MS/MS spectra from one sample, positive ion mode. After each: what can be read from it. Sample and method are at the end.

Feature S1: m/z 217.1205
95.0473: 430 [C6H7O+ loss of C8H10O]
105.0311: 190 [C7H5O+ loss of C7H12O]
105.0680: 718 [C8H9+ loss of C6H8O2]
111.0422: 302 [C6H7O2+ loss of C8H10]
115.0525: 240 [C9H7+ loss of C5H10O2]
117.0693: 552 [C9H9+ loss of C5H8O2]
128.0614: 398
129.0676: 372 [C10H9+ loss of C4H8O2]
131.0845: 466 [C10H11+ loss of C4H6O2]
155.0594: 176
155.0840: 364 [C12H11+ loss of C2H6O2]
156.0868: 190
159.0794: 434 [C11H11O+ loss of C3H6O]
217.1222: 1000 [C14H17O2+ (precursor)]
Assignment: Composition C14H17O2+; not identified further. Estimated probability 0.99. RT 496 s.

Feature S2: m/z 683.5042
124.0788: 120
131.0877: 109
133.0846: 282
177.1119: 112
185.1644: 209 [C10H21N2O+]
199.1806: 539 [C11H23N2O+]
213.1592: 435 [C11H21N2O2+]
227.1752: 1000
228.1778: 111
245.1863: 224
326.2431: 424
340.2606: 308 [C23H34NO+]
439.3270: 221 [C23H43N4O4+]
683.5070: 625 [C35H67N6O7+ (precursor)]
Assignment: Likely formula C35H66N6O7 ([M+H]+, ion C35H67N6O7+). Estimated probability 0.98. RT 508 s.

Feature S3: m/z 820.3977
136.0745: 337 [C8H10NO+]
159.0914: 1000 [C10H11N2+]
191.0821: 212 [C15H11+]
289.1558: 257 [C21H21O+]
301.1559: 289
317.1493: 591
318.1800: 623
322.1546: 319
350.1498: 753
373.1652: 190
503.2313: 228
521.2401: 209
667.3246: 262
820.4033: 245 [C45H54N7O8+ (precursor)]
Assignment: Likely formula C45H53N7O8 ([M+H]+, ion C45H54N7O8+). Estimated probability 0.92. RT 513 s.

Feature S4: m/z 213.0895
103.0519: 440 [C8H7+ loss of C6H6O2]
105.0680: 714 [C8H9+ loss of C6H4O2]
107.0473: 1000 [C7H7O+ loss of C7H6O]
128.0607: 127
135.0430: 522 [C8H7O2+ loss of C6H6]
137.0580: 184 [C8H9O2+ loss of C6H4]
141.0696: 97 [C11H9+ loss of C3H4O2]
152.0607: 611
165.0700: 533 [C13H9+ loss of CH4O2]
166.0768: 191
167.0847: 263 [C13H11+ loss of CH2O2]
176.0620: 138
177.0688: 125 [C14H9+ loss of 2 H2O]
213.0893: 116 [C14H13O2+ (precursor)]
Assignment: Composition C14H13O2+; not identified further. Estimated probability 0.92. RT 515 s.

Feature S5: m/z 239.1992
95.0469: 62 [C6H7O+ loss of C9H20O]
95.0821: 45
97.0626: 55 [C6H9O+ loss of C9H18O]
105.0690: 32 [C8H9+ loss of C7H18O2]
108.0873: 32
109.0636: 51 [C7H9O+ loss of C8H18O]
109.0988: 65 [C8H13+ loss of C7H14O2]
111.0424: 286 [C6H7O2+ loss of C9H20]
113.0581: 116 [C6H9O2+ loss of C9H18]
121.1000: 36 [C9H13+ loss of C6H14O2]
223.1700: 176
224.1703: 34
237.1846: 61
239.1997: 1000 [C15H27O2+ (precursor)]
Assignment: Likely formula C15H26O2 ([M+H]+, ion C15H27O2+). Estimated probability 0.95. RT 546 s.

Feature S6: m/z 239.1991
95.0835: 44 [C7H11+ loss of C8H16O2]
97.0629: 29 [C6H9O+ loss of C9H18O]
107.0824: 39
109.0990: 29 [C8H13+ loss of C7H14O2]
111.0424: 216 [C6H7O2+ loss of C9H20]
113.0584: 97 [C6H9O2+ loss of C9H18]
121.1000: 40 [C9H13+ loss of C6H14O2]
125.0579: 35 [C7H9O2+ loss of C8H18]
127.0751: 24 [C7H11O2+ loss of C8H16]
139.0731: 25 [C8H11O2+ loss of C7H16]
223.1692: 245 [C14H23O2+ loss of CH4]
224.1716: 25
237.1844: 32
239.2001: 1000 [C15H27O2+ (precursor)]
Assignment: Likely formula C15H26O2 ([M+H]+, ion C15H27O2+). Estimated probability 0.98. RT 549 s.

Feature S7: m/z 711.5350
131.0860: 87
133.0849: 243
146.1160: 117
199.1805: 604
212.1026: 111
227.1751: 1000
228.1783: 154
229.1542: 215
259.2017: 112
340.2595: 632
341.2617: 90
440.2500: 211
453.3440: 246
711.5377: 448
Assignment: No confident match or formula. RT 556 s.

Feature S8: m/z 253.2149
95.0860: 38 [C7H11+ loss of C9H18O2]
97.0630: 29 [C6H9O+ loss of C10H20O]
107.0482: 52 [C7H7O+ loss of C9H22O]
107.0839: 51 [C8H11+ loss of C8H18O2]
109.0984: 34 [C8H13+ loss of C8H16O2]
111.0420: 149 [C6H7O2+ loss of C10H22]
111.0783: 27 [C7H11O+ loss of C9H18O]
113.0582: 98 [C6H9O2+ loss of C10H20]
121.0985: 24 [C9H13+ loss of C7H16O2]
125.0580: 45 [C7H9O2+ loss of C9H20]
137.0606: 24
209.1527: 45 [C13H21O2+ loss of C3H8]
237.1849: 149 [C15H25O2+ loss of CH4]
253.2160: 1000 [C16H29O2+ (precursor)]
Assignment: Composition C16H29O2+; not identified further. Estimated probability 0.92. RT 592 s.

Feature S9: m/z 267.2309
97.0270: 41 [C5H5O2+ loss of C12H26]
97.0623: 41 [C6H9O+ loss of C11H22O]
107.0477: 326 [C7H7O+ loss of C10H24O]
107.0840: 38 [C8H11+ loss of C9H20O2]
108.0501: 43
111.0426: 215 [C6H7O2+ loss of C11H24]
113.0588: 53 [C6H9O2+ loss of C11H22]
123.0432: 48
223.1690: 290 [C14H23O2+ loss of C3H8]
224.1705: 31
251.2004: 142 [C16H27O2+ loss of CH4]
252.2004: 35
265.2149: 58
267.2312: 1000 [C17H31O2+ (precursor)]
Assignment: Likely formula C17H30O2 ([M+H]+, ion C17H31O2+). Estimated probability 0.93. RT 621 s.

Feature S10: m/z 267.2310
95.0833: 21 [C7H11+ loss of C10H20O2]
97.0639: 18 [C6H9O+ loss of C11H22O]
107.0477: 225 [C7H7O+ loss of C10H24O]
111.0424: 166 [C6H7O2+ loss of C11H24]
113.0581: 70 [C6H9O2+ loss of C11H22]
121.0632: 29 [C8H9O+ loss of C9H22O]
123.0426: 17
223.1690: 165 [C14H23O2+ loss of C3H8]
224.1722: 25
227.1037: 24
251.2001: 176 [C16H27O2+ loss of CH4]
252.2029: 24
265.2172: 43
267.2318: 1000 [C17H31O2+ (precursor)]
Assignment: Likely formula C17H30O2 ([M+H]+, ion C17H31O2+). Estimated probability 0.94. RT 622 s.

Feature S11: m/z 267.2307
95.0843: 22 [C7H11+ loss of C10H20O2]
107.0475: 189 [C7H7O+ loss of C10H24O]
107.0834: 19 [C8H11+ loss of C9H20O2]
108.0510: 24
109.0992: 20 [C8H13+ loss of C9H18O2]
111.0423: 144 [C6H7O2+ loss of C11H24]
113.0577: 50 [C6H9O2+ loss of C11H22]
121.0627: 22 [C8H9O+ loss of C9H22O]
125.0587: 24 [C7H9O2+ loss of C10H22]
223.1682: 174 [C14H23O2+ loss of C3H8]
224.1704: 22
251.2001: 118 [C16H27O2+ loss of CH4]
265.2165: 43
267.2314: 1000 [C17H31O2+ (precursor)]
Assignment: Likely formula C17H30O2 ([M+H]+, ion C17H31O2+). Estimated probability 0.94. RT 623 s.

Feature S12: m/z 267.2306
95.0838: 19 [C7H11+ loss of C10H20O2]
97.0262: 12 [C5H5O2+ loss of C12H26]
97.0631: 15 [C6H9O+ loss of C11H22O]
107.0840: 16 [C8H11+ loss of C9H20O2]
111.0425: 99 [C6H7O2+ loss of C11H24]
113.0581: 44 [C6H9O2+ loss of C11H22]
125.0584: 18 [C7H9O2+ loss of C10H22]
127.0724: 10 [C7H11O2+ loss of C10H20]
139.0745: 10 [C8H11O2+ loss of C9H20]
225.1843: 10 [C14H25O2+ loss of C3H6]
251.2002: 122 [C16H27O2+ loss of CH4]
252.2028: 18
265.2161: 29
267.2316: 1000 [C17H31O2+ (precursor)]
Assignment: Likely formula C17H30O2 ([M+H]+, ion C17H31O2+). Estimated probability 0.98. RT 629 s.

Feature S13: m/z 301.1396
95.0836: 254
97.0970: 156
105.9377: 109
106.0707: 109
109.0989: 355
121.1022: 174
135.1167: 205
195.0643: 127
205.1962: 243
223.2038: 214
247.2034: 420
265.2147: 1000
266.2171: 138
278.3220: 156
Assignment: No annotation. RT 635 s.

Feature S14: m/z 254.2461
95.0841: 493 [C7H11+ loss of C9H21NO]
97.0623: 452 [C6H9O+ loss of C10H23N]
97.0993: 1000 [C7H13+ loss of C9H19NO]
100.0735: 643 [C5H10NO+ loss of C11H22]
107.0842: 375 [C8H11+ loss of C8H21NO]
109.0998: 296 [C8H13+ loss of C8H19NO]
111.0795: 190 [C7H11O+ loss of C9H21N]
111.1161: 215 [C8H15+ loss of C8H17NO]
114.0900: 422 [C6H12NO+ loss of C10H20]
121.0998: 348 [C9H13+ loss of C7H19NO]
125.0949: 212 [C8H13O+ loss of C8H19N]
128.1058: 188 [C7H14NO+ loss of C9H18]
135.1170: 320 [C10H15+ loss of C6H17NO]
139.1116: 231 [C9H15O+ loss of C7H17N]
Assignment: Composition C16H32NO+; not identified further. Estimated probability 1.00. RT 674 s.

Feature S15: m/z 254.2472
95.0837: 349 [C7H11+ loss of C9H21NO]
97.0626: 379 [C6H9O+ loss of C10H23N]
97.0993: 1000 [C7H13+ loss of C9H19NO]
100.0740: 600 [C5H10NO+ loss of C11H22]
107.0844: 287 [C8H11+ loss of C8H21NO]
109.1000: 154 [C8H13+ loss of C8H19NO]
111.0793: 395 [C7H11O+ loss of C9H21N]
111.1151: 223 [C8H15+ loss of C8H17NO]
114.0894: 390 [C6H12NO+ loss of C10H20]
121.0990: 241 [C9H13+ loss of C7H19NO]
125.0949: 388 [C8H13O+ loss of C8H19N]
135.1145: 424 [C10H15+ loss of C6H17NO]
149.1316: 151
254.2476: 180 [C16H32NO+ (precursor)]
Assignment: Composition C16H32NO+; not identified further. Estimated probability 1.00. RT 674 s.

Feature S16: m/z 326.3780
184.2052: 39 [C12H26N+ loss of C10H22]
186.2210: 205 [C12H28N+ loss of C10H20]
187.2247: 17
326.3779: 1000 [C22H48N+ (precursor)]
Assignment: Didecyl-dimethylammonium, CCCCCCCCCC[N+](C)(C)CCCCCCCCCC or a close isomer (C22H48N, [M]+). Likely class: Organonitrogen compounds. Estimated probability 0.96. RT 704 s.
Chance of each structure for C22H48N [M]+: Didecyl-dimethylammonium, CCCCCCCCCC[N+](C)(C)CCCCCCCCCC: 0.96 | other: 0.04

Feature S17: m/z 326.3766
184.2061: 22 [C12H26N+ loss of C10H22]
186.2214: 238 [C12H28N+ loss of C10H20]
187.2242: 20
326.3776: 1000 [C22H48N+ (precursor)]
Assignment: Didecyl-dimethylammonium, CCCCCCCCCC[N+](C)(C)CCCCCCCCCC or a close isomer (C22H48N, [M]+). Likely class: Organonitrogen compounds. Estimated probability 0.96. RT 705 s.
Chance of each structure for C22H48N [M]+: Didecyl-dimethylammonium, CCCCCCCCCC[N+](C)(C)CCCCCCCCCC: 0.96 | other: 0.04

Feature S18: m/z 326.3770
184.2038: 18 [C12H26N+ loss of C10H22]
186.2211: 154 [C12H28N+ loss of C10H20]
187.2247: 28
326.3778: 1000 [C22H48N+ (precursor)]
Assignment: Didecyl-dimethylammonium, CCCCCCCCCC[N+](C)(C)CCCCCCCCCC or a close isomer (C22H48N, [M]+). Likely class: Organonitrogen compounds. Estimated probability 0.96. RT 705 s.
Chance of each structure for C22H48N [M]+: Didecyl-dimethylammonium, CCCCCCCCCC[N+](C)(C)CCCCCCCCCC: 0.96 | other: 0.04

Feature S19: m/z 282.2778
95.0835: 593 [C7H11+ loss of C11H25NO]
97.0631: 510 [C6H9O+ loss of C12H27N]
97.0992: 1000 [C7H13+ loss of C11H23NO]
100.0739: 330 [C5H10NO+ loss of C13H26]
107.0837: 410 [C8H11+ loss of C10H25NO]
109.1000: 353 [C8H13+ loss of C10H23NO]
111.0782: 269 [C7H11O+ loss of C11H25N]
111.1153: 333 [C8H15+ loss of C10H21NO]
114.0905: 343 [C6H12NO+ loss of C12H24]
121.1003: 399 [C9H13+ loss of C9H23NO]
128.1057: 221 [C7H14NO+ loss of C11H22]
135.1159: 347 [C10H15+ loss of C8H21NO]
149.1309: 253 [C11H17+ loss of C7H19NO]
282.2784: 277 [C18H36NO+ (precursor)]
Assignment: Composition C18H36NO+; not identified further. Likely class: Fatty Acyls. Estimated probability 1.00. RT 742 s.

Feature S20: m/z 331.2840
95.0838: 1000 [C7H11+]
97.1000: 363 [C7H13+]
98.0709: 84
99.1159: 194 [C7H15+]
109.0992: 304 [C8H13+]
109.1183: 112
123.1152: 172 [C9H15+]
137.1322: 126 [C10H17+ loss of C9H22O4]
169.1554: 107 [C11H21O+ loss of C8H18O3]
214.8546: 95
240.2370: 160
257.2428: 151 [C16H33O2+ loss of C3H6O2]
313.2756: 285
327.3830: 189
Assignment: Composition C19H39O4+; not identified further. Estimated probability 0.94. RT 760 s.

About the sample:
Source: Photorhabdus
MS platform: impact
Preparation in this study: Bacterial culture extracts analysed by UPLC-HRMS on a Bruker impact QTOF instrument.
Study: Xenorhabdus Photorhabdus GoetheUni
Keywords: Xenorhabdus, Photorhabus
